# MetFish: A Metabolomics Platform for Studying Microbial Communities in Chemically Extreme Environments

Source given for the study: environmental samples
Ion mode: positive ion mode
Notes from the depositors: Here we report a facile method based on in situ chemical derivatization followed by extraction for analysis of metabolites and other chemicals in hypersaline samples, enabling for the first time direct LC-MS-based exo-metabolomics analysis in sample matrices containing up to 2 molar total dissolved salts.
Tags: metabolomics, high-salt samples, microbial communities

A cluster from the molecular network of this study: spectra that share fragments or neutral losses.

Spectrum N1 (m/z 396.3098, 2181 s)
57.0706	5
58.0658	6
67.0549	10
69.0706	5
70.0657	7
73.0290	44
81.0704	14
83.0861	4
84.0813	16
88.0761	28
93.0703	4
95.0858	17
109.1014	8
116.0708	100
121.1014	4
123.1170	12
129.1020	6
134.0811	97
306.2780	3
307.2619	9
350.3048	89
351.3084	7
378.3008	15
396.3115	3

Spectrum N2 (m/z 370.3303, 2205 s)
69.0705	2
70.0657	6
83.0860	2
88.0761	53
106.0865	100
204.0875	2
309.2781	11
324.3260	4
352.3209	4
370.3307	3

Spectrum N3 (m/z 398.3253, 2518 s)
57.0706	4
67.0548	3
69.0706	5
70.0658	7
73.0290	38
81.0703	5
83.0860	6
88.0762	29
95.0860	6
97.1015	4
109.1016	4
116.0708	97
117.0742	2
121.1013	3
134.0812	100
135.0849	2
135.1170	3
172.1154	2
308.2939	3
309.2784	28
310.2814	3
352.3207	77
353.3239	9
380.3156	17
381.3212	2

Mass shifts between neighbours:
N3 = N2 +CO (27.9951)
N3 = N1 +H2 (2.0155)

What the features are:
N2: Tentative: FA 18:1 amide of diethanolamine (C22H43NO3, [M+H]+). Double-bond position and branching are not determined.
N3: The ion is C23H44NO4+.
N1: Peaks explained: 134.0811 C5H12NO3+, 116.0708 C5H10NO2+, 95.0858 C7H11+, 88.0761 C4H10NO+, 84.0813 C5H10N+, 73.0290 C3H5O2+. The ion is C23H42NO4+.
